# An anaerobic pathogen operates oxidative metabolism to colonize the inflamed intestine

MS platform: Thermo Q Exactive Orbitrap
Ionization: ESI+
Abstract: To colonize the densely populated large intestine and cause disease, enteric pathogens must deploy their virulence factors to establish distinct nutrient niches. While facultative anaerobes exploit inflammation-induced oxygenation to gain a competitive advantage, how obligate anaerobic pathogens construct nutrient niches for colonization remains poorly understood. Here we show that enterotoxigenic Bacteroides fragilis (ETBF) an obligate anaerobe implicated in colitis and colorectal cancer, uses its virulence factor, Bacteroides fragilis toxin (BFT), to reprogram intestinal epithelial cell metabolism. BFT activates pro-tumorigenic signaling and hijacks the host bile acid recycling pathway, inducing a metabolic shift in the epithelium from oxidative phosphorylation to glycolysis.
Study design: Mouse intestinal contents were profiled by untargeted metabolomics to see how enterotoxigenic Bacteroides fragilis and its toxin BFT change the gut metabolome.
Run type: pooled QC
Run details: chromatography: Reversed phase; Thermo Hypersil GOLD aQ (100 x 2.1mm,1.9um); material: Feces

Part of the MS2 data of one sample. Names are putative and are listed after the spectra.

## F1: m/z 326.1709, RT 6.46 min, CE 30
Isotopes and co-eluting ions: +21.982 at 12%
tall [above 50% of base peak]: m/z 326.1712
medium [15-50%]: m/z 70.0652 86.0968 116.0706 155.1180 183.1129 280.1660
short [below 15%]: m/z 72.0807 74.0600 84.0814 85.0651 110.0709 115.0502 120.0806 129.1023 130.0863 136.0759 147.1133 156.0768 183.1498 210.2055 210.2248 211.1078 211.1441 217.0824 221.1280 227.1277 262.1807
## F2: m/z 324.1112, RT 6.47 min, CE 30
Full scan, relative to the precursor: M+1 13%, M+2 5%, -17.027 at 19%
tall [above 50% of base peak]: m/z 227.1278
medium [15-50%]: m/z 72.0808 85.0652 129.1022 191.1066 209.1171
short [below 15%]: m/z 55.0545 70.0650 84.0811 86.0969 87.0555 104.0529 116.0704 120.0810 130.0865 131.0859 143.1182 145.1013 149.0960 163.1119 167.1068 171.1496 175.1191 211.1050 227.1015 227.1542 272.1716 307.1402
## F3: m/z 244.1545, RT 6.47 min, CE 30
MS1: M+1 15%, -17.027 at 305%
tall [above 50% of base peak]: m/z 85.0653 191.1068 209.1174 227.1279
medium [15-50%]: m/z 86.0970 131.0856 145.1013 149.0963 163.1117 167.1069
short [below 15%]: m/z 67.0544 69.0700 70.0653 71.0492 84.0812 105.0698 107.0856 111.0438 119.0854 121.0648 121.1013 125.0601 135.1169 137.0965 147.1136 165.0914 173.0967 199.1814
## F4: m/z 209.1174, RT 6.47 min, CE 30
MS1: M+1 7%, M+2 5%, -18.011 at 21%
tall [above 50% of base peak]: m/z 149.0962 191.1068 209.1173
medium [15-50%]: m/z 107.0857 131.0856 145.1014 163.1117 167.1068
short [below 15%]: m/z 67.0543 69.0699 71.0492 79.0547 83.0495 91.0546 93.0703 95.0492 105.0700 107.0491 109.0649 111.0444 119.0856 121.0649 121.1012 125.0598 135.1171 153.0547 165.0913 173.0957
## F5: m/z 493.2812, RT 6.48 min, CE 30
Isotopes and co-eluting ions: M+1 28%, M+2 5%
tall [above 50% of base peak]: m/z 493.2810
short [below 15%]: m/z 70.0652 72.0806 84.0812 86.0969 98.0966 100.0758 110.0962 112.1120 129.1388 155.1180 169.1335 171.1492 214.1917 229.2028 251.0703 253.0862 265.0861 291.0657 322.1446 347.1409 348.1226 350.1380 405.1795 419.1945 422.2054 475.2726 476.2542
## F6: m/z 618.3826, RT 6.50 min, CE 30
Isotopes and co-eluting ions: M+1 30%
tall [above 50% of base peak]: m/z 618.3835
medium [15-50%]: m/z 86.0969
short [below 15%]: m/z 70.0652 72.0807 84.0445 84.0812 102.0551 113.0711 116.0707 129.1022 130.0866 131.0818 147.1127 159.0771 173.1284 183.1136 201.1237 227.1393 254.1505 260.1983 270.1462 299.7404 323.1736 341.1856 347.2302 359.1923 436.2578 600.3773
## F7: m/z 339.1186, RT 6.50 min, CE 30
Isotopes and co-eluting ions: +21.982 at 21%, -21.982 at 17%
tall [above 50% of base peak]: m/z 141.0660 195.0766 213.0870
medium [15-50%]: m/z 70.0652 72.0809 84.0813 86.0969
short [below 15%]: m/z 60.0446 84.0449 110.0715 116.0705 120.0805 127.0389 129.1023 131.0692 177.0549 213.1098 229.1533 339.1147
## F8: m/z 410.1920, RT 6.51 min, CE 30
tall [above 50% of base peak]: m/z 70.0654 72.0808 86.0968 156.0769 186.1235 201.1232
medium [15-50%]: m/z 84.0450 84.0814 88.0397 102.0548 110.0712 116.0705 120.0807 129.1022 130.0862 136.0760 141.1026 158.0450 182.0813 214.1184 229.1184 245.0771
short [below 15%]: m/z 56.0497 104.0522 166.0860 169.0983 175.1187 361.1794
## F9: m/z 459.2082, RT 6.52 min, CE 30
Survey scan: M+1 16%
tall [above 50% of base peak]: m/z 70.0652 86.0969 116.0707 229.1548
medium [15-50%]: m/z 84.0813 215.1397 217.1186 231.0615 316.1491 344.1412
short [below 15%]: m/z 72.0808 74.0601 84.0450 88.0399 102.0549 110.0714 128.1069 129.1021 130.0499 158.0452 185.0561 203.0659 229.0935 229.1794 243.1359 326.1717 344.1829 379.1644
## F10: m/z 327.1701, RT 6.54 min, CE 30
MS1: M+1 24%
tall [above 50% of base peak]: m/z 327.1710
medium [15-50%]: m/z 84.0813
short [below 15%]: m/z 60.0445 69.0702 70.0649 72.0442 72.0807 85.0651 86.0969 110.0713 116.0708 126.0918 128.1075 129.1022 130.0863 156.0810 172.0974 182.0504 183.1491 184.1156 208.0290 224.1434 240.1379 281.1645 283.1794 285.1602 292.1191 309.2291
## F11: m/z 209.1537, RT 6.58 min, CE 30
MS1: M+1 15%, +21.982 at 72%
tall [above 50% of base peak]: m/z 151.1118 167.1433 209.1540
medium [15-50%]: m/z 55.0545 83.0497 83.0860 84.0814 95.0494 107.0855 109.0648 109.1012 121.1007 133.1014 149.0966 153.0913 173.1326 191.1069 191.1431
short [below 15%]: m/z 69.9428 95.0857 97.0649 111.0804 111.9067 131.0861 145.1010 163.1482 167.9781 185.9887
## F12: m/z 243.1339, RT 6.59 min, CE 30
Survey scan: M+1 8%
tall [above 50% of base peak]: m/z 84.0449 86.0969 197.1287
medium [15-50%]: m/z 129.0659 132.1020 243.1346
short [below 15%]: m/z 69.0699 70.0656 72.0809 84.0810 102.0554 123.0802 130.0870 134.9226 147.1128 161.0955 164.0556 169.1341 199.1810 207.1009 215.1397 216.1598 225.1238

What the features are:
F1 (326.1709): Ion formula probably C15H24N3O5+. Another ion of the same compound would help confirm this.
F2 (324.1112): Assigned ions: 227.1278 C12H19O4+, 167.1068 C10H15O2+, 131.0859 C10H11+, 85.0652 C5H9O+. The ion is C12H22NO7S+.
F3 (244.1545): Peaks explained: 227.1279 C12H19O4+, 209.1174 C12H17O3+, 191.1068 C12H15O2+, 85.0653 C5H9O+. The ion is C12H22NO4+. Likely class: Fatty Acyls.
F4 (209.1174): The ion is C12H17O3+. Co-elutes with F2, which gives this ion as a fragment: possibly formed in the source.
F5 (493.2812): Main product ions: 265.0861 C17H13O3+, 251.0703 C16H11O3+. Likely formula C28H36N4O4 ([M+H]+, ion C28H37N4O4+).
Ranked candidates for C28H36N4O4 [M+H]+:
- O=C1C2c3cc(ccc3OC2c2ccc(O)cc2)C2CC(O)=NCCCN1CCCCNCCCN2, p=0.28
- O=C1CC2NCCCNCCCCN(CCCN1)C(=O)C=Cc1ccc(O)c(c1)Oc1ccc2cc1, p=0.17
- O=C1CC2NCCCCNCCCN(CCCN1)C(=O)C1c3cc2ccc3OC1c1ccc(O)cc1, p=0.05
- O=C1CC2NCCCNCCCCN(CCCN1)C(=O)C1c3c(cccc32)OC1c1ccc(O)cc1, p=0.04
- not listed, p=0.46
F6 (618.3826): Assigned ions: 147.1127 C6H15N2O2+, 86.0969 C5H12N+. Likely formula C27H51N7O9 ([M+H]+, ion C27H52N7O9+).
F7 (339.1186): Fragment formulas: 213.0870 C9H13N2O4+, 195.0766 C9H11N2O3+, 141.0660 C6H9N2O2+. Level 4: C15H18N2O7 | [M+H]+.
F8 (410.1920): Likely formula C19H27N3O7 ([M+H]+, ion C19H28N3O7+). Likely class: Polypeptides.
F9 (459.2082): Likely formula C19H30N4O9 ([M+H]+, ion C19H31N4O9+). Likely class: Polypeptides.
Ranked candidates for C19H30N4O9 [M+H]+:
- CC(C)CC(NC(=O)C(CC(=O)O)NC(=O)C(N)CC(=O)O)C(=O)N1CCCC1C(=O)O (in silico), p=0.05
- CCC(C)C(NC(=O)C(CC(=O)O)NC(=O)C(N)CC(=O)O)C(=O)N1CCCC1C(=O)O (in silico), p=0.05
- not listed, p=0.90
F10 (327.1701): Fragment formulas: 156.0810 C11H10N+, 130.0863 C6H12NO2+, 84.0813 C5H10N+. Ion formula probably C19H23N2O3+.
F11 (209.1537): The ion is best explained as C13H21O2+.
F12 (243.1339): Fragments: 197.1287 C10H17N2O2+, 86.0969 C5H12N+. The ion is C11H19N2O4+. Likely class: Carboxylic acids and derivatives.
